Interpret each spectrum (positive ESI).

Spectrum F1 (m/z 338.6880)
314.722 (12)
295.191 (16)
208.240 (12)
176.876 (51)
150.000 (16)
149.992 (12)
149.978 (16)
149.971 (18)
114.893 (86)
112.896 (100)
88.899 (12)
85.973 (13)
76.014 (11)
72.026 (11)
Not annotated. tR 20.6 min. Energy setting: 35.

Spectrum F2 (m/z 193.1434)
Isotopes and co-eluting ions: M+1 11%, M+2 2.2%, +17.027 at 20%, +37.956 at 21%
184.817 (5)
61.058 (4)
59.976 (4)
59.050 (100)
The ion is C9H21O4+. (p = 0.95). tR 20.4 min. Energy setting: 35.

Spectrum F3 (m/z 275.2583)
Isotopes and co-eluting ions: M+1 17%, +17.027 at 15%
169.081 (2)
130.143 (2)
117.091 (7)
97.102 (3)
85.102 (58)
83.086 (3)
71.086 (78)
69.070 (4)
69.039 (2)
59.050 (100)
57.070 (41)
Likely formula C16H34O3 ([M+H]+, ion C16H35O3+). (p = 0.99). tR 20.4 min. Energy setting: 35.
Candidates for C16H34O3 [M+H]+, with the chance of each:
  1-(1-decoxypropan-2-yloxy)propan-2-ol, CCCCCCCCCCOCC(C)OCC(C)O (0.11)
  CC(C)CCCC(C)CCOCC(C)OCC(C)O (in silico) (0.08)
  not listed (0.81)

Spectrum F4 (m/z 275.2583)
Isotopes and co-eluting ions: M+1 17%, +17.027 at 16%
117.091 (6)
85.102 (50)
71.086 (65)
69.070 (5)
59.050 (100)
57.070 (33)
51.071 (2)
Assigned ions: 71.086 C5H11+, 59.050 C3H7O+. Likely formula C16H34O3 ([M+H]+, ion C16H35O3+). (p = 0.99). tR 20.6 min. Energy setting: 35.
Candidates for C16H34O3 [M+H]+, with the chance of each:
  1-(1-decoxypropan-2-yloxy)propan-2-ol, CCCCCCCCCCOCC(C)OCC(C)O (0.11)
  CC(C)CCCC(C)CCOCC(C)OCC(C)O (in silico) (0.08)
  not listed (0.81)

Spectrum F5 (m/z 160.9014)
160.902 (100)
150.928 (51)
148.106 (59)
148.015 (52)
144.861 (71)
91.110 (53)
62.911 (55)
Unknown. tR 20.5 min. Energy setting: 35.

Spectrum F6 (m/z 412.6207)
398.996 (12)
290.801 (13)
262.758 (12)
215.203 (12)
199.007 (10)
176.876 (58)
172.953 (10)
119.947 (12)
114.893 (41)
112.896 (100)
Unknown. tR 20.6 min. Energy setting: 35.

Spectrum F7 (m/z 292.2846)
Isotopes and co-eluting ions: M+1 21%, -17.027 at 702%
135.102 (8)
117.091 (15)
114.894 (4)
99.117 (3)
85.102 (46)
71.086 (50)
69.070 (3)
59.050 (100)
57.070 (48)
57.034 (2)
Likely formula C16H34O3 ([M+NH4]+, ion C16H38NO3+). (p = 0.95). tR 20.4 min. Energy setting: 35.

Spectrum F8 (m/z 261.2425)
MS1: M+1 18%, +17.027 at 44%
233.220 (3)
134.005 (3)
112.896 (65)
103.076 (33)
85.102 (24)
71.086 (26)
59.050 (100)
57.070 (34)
Likely formula C15H32O3 ([M+H]+, ion C15H33O3+). Class: Organooxygen compounds. (p = 0.97). tR 20.5 min. Energy setting: 35.
Candidates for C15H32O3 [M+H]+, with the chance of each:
  1-[2-(2-methoxyethoxy)ethoxy]decane, CCCCCCCCCCOCCOCCOC (0.45)
  not listed (0.55)

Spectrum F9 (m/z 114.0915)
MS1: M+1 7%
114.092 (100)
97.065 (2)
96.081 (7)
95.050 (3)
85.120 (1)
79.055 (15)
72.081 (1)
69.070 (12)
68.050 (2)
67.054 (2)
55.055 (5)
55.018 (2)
Fragment formulas: 96.081 C6H10N+, 79.055 C6H7+, 69.070 C5H9+. The ion is C6H12NO+. (p = 1.00). tR 20.2 min. Energy setting: 35.

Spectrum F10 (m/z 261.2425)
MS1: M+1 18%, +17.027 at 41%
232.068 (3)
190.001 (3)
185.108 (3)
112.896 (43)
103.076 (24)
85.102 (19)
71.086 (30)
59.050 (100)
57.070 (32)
Likely formula C15H32O3 ([M+H]+, ion C15H33O3+). Class: Organooxygen compounds. (p = 0.97). tR 20.2 min. Energy setting: 35.
Candidates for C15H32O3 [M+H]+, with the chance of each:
  1-[2-(2-methoxyethoxy)ethoxy]decane, CCCCCCCCCCOCCOCCOC (0.45)
  not listed (0.55)

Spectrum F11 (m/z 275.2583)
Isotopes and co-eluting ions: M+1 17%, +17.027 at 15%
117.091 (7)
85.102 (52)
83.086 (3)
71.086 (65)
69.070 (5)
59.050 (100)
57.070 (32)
Likely formula C16H34O3 ([M+H]+, ion C16H35O3+). (p = 0.99). tR 20.5 min. Energy setting: 35.
Candidates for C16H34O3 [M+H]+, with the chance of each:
  1-(1-decoxypropan-2-yloxy)propan-2-ol, CCCCCCCCCCOCC(C)OCC(C)O (0.11)
  CC(C)CCCC(C)CCOCC(C)OCC(C)O (in silico) (0.08)
  not listed (0.81)

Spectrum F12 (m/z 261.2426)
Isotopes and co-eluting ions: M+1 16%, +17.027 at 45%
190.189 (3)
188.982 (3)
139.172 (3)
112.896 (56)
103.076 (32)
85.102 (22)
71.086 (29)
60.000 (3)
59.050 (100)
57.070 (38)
Likely formula C15H32O3 ([M+H]+, ion C15H33O3+). Class: Organooxygen compounds. (p = 0.97). tR 20.3 min. Energy setting: 35.
Candidates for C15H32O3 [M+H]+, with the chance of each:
  1-[2-(2-methoxyethoxy)ethoxy]decane, CCCCCCCCCCOCCOCCOC (0.45)
  not listed (0.55)

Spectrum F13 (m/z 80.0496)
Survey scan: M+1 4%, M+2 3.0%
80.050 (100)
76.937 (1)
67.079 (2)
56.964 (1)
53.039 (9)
The ion is C5H6N+. (p = 1.00). tR 20.5 min. Energy setting: 35.

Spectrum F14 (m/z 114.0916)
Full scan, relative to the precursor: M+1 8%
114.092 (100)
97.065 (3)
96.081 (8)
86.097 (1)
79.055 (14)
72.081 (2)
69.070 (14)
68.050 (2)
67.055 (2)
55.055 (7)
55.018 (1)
Fragments: 97.065 C6H9O+, 96.081 C6H10N+, 79.055 C6H7+, 69.070 C5H9+, 68.050 C4H6N+, 55.055 C4H7+. The ion is C6H12NO+. (p = 1.00). tR 20.3 min. Energy setting: 35.

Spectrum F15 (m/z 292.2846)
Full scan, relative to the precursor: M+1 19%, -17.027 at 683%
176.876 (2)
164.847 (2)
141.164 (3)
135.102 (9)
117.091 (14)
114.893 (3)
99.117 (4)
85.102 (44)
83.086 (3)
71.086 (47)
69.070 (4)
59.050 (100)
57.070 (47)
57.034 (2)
Likely formula C16H34O3 ([M+NH4]+, ion C16H38NO3+). (p = 0.95). tR 20.5 min. Energy setting: 35.

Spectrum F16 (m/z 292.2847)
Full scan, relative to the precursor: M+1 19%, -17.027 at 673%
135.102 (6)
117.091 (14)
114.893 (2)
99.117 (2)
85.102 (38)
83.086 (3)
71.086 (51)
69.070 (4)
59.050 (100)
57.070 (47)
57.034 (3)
Likely formula C16H34O3 ([M+NH4]+, ion C16H38NO3+). (p = 0.95). tR 20.3 min. Energy setting: 35.

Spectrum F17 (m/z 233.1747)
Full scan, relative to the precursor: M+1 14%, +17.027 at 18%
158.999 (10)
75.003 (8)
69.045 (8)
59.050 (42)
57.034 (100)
Fragment formulas: 59.050 C3H7O+, 57.034 C3H5O+. The ion is C12H25O4+. (p = 0.94). tR 20.5 min. Energy setting: 35.
Candidates, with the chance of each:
  Tetrapropylene glycol, CC(O)COC(C)COC(C)COC(C)CO as [M+H-H2O]+ (0.07)
  3-[3-(3-prop-2-enoxypropoxy)propoxy]propan-1-ol, C=CCOCCCOCCCOCCCO as [M+H]+ (0.06)
  CC=COC(C)COCC(C)OCC(C)O as [M+H]+ (in silico) (0.03)
  not listed (0.84)

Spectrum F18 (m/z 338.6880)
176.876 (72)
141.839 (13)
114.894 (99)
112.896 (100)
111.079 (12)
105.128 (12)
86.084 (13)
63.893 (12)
Unassigned. tR 20.5 min. Energy setting: 35.

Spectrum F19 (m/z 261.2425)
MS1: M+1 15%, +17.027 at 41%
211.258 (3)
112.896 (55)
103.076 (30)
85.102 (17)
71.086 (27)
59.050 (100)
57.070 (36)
Likely formula C15H32O3 ([M+H]+, ion C15H33O3+). (p = 0.97). tR 20.4 min. Energy setting: 35.
Candidates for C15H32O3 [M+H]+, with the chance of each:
  1-[2-(2-methoxyethoxy)ethoxy]decane, CCCCCCCCCCOCCOCCOC (0.45)
  not listed (0.55)

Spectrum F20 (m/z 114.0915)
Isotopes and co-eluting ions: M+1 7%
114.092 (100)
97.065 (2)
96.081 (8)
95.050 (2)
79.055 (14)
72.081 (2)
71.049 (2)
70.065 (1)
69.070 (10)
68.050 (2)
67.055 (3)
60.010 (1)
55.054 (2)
The ion is C6H12NO+. (p = 1.00). tR 20.5 min. Energy setting: 35.

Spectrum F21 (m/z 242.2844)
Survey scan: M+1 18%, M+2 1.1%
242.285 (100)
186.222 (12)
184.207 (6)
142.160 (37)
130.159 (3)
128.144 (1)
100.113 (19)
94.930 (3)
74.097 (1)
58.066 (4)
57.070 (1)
[M]+ of Tetrabutylammonium (C16H36N); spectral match. CCCC[N+](CCCC)(CCCC)CCCC. (Organic nitrogen compounds / Organonitrogen compounds). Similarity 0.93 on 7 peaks. tR 20.4 min. Energy setting: 35.

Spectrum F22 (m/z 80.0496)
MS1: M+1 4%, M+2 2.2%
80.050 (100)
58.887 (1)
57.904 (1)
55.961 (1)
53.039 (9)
The ion is C5H6N+. (p = 0.94). tR 20.2 min. Energy setting: 35.

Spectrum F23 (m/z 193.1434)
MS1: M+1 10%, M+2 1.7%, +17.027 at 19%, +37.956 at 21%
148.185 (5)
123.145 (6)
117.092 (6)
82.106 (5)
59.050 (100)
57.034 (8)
Likely formula C9H20O4 ([M+H]+, ion C9H21O4+). (p = 0.95). tR 20.4 min. Energy setting: 35.
Candidates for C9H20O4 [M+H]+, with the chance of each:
  2-[2-(2-hydroxypropoxy)propoxy]propan-1-ol, CC(O)COC(C)COC(C)CO (0.17)
  3-[3-(3-hydroxypropoxy)propoxy]propan-1-ol, OCCCOCCCOCCCO (0.17)
  1-[2-(2-hydroxypropoxy)propoxy]propan-2-ol, CC(O)COCC(C)OCC(C)O (0.05)
  not listed (0.61)

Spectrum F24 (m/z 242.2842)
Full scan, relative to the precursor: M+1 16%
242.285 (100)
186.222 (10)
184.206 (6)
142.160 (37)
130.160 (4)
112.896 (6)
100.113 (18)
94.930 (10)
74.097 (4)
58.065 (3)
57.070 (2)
Putatively Tetrabutylammonium (C16H36N, [M]+): CCCC[N+](CCCC)(CCCC)CCCC. Compound class: Organic nitrogen compounds / Organonitrogen compounds. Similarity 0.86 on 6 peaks. tR 20.4 min. Energy setting: 35.

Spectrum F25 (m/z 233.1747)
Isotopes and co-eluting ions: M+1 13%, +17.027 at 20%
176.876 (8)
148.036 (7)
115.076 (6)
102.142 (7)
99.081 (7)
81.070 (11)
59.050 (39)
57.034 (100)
The ion is C12H25O4+. (p = 0.98). tR 20.4 min. Energy setting: 35.
Candidates, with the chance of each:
  C=CCOCC(C)OCC(C)OCC(C)O as [M+H]+ (0.05)
  Tetrapropylene glycol, CC(O)COC(C)COC(C)COC(C)CO as [M+H-H2O]+ (0.05)
  not listed (0.90)

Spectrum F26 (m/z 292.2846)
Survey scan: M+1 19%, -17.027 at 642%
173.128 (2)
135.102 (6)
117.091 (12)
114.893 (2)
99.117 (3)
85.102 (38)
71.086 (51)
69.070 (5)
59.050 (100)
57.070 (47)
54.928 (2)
Fragments: 71.086 C5H11+, 59.050 C3H7O+. Likely formula C16H34O3 ([M+NH4]+, ion C16H38NO3+). (p = 0.95). tR 20.4 min. Energy setting: 35.

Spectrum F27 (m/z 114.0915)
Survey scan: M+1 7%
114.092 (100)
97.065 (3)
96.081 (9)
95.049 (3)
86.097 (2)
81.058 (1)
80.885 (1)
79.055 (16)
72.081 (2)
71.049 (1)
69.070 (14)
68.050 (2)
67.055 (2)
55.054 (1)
The ion is C6H12NO+. (p = 1.00). tR 20.5 min. Energy setting: 35.

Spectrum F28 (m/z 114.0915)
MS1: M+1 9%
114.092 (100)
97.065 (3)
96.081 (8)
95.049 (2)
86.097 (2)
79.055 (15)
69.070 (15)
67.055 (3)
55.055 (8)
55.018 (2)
The ion is C6H12NO+. (p = 1.00). tR 20.6 min. Energy setting: 35.

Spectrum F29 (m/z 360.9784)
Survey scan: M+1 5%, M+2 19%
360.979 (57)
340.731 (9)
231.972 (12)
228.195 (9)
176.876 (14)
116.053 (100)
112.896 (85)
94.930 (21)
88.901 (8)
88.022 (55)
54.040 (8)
Unknown. tR 20.3 min. Energy setting: 35.

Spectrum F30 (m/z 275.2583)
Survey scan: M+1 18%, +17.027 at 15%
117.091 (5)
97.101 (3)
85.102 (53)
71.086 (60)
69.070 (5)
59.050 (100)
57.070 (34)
Likely formula C16H34O3 ([M+H]+, ion C16H35O3+). (p = 0.99). tR 20.3 min. Energy setting: 35.
Candidates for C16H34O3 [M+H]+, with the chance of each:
  1-(1-decoxypropan-2-yloxy)propan-2-ol, CCCCCCCCCCOCC(C)OCC(C)O (0.11)
  CC(C)CCCC(C)CCOCC(C)OCC(C)O (in silico) (0.08)
  not listed (0.81)

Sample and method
Organism: Vibrio cholerae
Instrument: Thermo Fusion Orbitrap
Sample metadata: strain: N16961 background; material: bacterial cells; method: hilic pos; sample source: Bacterial origin; factor: mutanat
Title: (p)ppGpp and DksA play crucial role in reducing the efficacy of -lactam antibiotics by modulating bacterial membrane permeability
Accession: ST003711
